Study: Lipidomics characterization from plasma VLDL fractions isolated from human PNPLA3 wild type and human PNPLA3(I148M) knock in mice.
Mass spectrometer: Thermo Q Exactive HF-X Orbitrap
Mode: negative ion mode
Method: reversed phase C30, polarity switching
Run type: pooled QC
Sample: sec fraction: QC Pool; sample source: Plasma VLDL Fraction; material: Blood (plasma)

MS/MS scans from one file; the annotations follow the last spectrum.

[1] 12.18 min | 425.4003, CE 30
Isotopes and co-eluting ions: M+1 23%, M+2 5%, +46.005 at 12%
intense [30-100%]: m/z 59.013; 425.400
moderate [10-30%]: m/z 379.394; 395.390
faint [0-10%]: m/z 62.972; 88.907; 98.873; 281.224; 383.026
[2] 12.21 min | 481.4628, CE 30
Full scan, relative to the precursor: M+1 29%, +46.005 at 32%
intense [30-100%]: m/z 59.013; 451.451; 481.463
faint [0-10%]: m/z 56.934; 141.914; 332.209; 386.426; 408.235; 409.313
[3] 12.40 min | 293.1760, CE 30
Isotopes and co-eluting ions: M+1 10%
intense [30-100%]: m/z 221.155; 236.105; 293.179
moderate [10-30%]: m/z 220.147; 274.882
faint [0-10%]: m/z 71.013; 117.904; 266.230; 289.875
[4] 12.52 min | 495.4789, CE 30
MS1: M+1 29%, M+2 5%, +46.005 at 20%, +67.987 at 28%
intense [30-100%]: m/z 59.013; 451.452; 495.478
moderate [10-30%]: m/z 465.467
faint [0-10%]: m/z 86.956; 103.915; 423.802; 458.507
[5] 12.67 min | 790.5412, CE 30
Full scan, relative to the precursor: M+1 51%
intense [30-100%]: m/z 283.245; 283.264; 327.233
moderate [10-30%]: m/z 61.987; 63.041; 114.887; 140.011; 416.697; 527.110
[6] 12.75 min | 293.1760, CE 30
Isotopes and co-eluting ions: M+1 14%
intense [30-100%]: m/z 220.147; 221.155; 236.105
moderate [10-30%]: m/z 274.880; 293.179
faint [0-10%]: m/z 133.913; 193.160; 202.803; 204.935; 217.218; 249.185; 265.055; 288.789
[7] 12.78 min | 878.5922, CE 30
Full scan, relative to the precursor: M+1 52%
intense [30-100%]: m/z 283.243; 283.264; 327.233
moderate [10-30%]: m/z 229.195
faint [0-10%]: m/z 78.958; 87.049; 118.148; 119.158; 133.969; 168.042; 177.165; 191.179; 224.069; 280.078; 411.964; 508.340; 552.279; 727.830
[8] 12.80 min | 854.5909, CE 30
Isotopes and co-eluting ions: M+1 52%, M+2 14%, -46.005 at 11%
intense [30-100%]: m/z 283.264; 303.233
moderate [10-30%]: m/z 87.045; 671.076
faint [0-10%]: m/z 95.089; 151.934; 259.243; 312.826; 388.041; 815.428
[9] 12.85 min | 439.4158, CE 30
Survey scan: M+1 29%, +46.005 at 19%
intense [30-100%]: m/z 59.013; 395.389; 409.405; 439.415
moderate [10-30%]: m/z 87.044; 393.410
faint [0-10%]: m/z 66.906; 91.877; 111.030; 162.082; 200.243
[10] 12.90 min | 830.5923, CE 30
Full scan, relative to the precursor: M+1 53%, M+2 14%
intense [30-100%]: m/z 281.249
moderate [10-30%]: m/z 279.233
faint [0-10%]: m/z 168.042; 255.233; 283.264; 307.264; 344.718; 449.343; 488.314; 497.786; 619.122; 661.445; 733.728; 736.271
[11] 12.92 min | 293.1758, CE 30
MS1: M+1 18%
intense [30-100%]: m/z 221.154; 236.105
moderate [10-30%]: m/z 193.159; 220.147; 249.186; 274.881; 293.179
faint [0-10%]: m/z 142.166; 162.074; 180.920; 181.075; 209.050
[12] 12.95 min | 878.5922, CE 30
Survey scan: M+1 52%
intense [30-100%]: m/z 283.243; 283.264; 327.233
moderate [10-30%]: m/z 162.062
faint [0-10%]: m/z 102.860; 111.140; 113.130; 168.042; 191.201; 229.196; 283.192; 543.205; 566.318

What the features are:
1 (425.4003): The ion is C27H53O3-. Class: Fatty Acyls.
Peaks:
- 59.013 = C2H3O2-
- 379.394 = C26H51O- loss of CH2O2
- 395.390 = C26H51O2- loss of CH2O
- 425.400 = precursor
2 (481.4628): The ion is C31H61O3-. Class: Fatty Acyls.
Peaks:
- 59.013 = C2H3O2-
- 451.451 = C30H59O2- loss of CH2O
- 481.463 = precursor
3 (293.1760): Ion C17H25O4-, likely [M-H]- of C17H26O4; structure open.
Ranked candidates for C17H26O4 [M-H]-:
- CC(C)(C)C1=CC(O)(CCC(=O)O)C=C(C(C)(C)C)C1=O: 18%
- CCOC(=O)C1=CC(O)(C(C)(C)C)C(=O)C(C(C)(C)C)=C1: 4%
- (3,5-ditert-butyl-4-hydroxyphenyl) 3-hydroxypropanoate, CC(C)(C)c1cc(OC(=O)CCO)cc(C(C)(C)C)c1O: 4%
- other: 74%
Peaks:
- 71.013 = C3H3O2-
- 220.147 = C14H20O2-•
- 221.155 = C14H21O2- loss of C3H4O2
- 236.105 = C13H16O4-•
- 293.179 = precursor
4 (495.4789): The ion is C32H63O3-.
Peaks:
- 59.013 = C2H3O2-
- 451.452 = C30H59O2- loss of C2H4O
- 465.467 = C31H61O2- loss of CH2O
- 495.478 = precursor
5 (790.5412): PE 18:0_22:6, C45H78NO8P, [M-H]-; phosphatidylethanolamine by its class-specific fragments. Double-bond positions are not determined.
Peaks:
- 140.011 = C2H7NO4P-
- 283.264 = C18H35O2-
- 327.233 = C22H31O2-
6 (293.1760): Ion C17H25O4-, likely [M-H]- of C17H26O4; structure open.
Ranked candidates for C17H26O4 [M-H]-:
- CC(C)(C)C1=CC(O)(CCC(=O)O)C=C(C(C)(C)C)C1=O: 18%
- CCOC(=O)C1=CC(O)(C(C)(C)C)C(=O)C(C(C)(C)C)=C1: 4%
- (3,5-ditert-butyl-4-hydroxyphenyl) 3-hydroxypropanoate, CC(C)(C)c1cc(OC(=O)CCO)cc(C(C)(C)C)c1O: 4%
- other: 74%
Peaks:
- 193.160 = C13H21O-
- 220.147 = C14H20O2-•
- 221.155 = C14H21O2- loss of C3H4O2
- 236.105 = C13H16O4-•
- 249.185 = C16H25O2- loss of CO2
7 (878.5922): Ion C49H85NO10P-, likely [M+HCOO]- of C48H84NO8P; structure open. Class: Glycerophospholipids.
Peaks:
- 168.042 = C4H11NO4P-
- 224.069 = C7H15NO5P-
- 229.195 = C17H25-
- 283.243 = C21H31-
- 283.264 = C18H35O2-
- 327.233 = C22H31O2-
- 508.340 = C25H51NO7P-
8 (854.5909): The ion is C47H85NO10P-. Class: Glycerophospholipids.
Peaks:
- 87.045 = C4H7O2-
- 259.243 = C19H31-
- 283.264 = C18H35O2-
- 303.233 = C20H31O2-
9 (439.4158): The ion is C28H55O3-.
Peaks:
- 393.410 = C27H53O- loss of CH2O2
- 395.389 = C26H51O2- loss of C2H4O
- 409.405 = C27H53O2- loss of CH2O
- 439.415 = precursor
10 (830.5923): Ion C45H85NO10P-, likely [M+HCOO]- of C44H84NO8P; structure open. Class: Glycerophospholipids.
Peaks:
- 279.233 = C18H31O2-
- 281.249 = C18H33O2-
- 307.264 = C20H35O2-
11 (293.1758): The ion is C17H25O4-.
Peaks:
- 193.159 = C13H21O-
- 220.147 = C14H20O2-•
- 221.154 = C14H21O2- loss of C3H4O2
- 236.105 = C13H16O4-•
- 249.186 = C16H25O2- loss of CO2
12 (878.5922): Ion C49H85NO10P-, likely [M+HCOO]- of C48H84NO8P; structure open. Class: Glycerophospholipids.
Peaks:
- 168.042 = C4H11NO4P-
- 229.196 = C17H25-
- 283.192 = C16H27O4-
- 283.243 = C21H31-
- 283.264 = C18H35O2-
- 327.233 = C22H31O2-
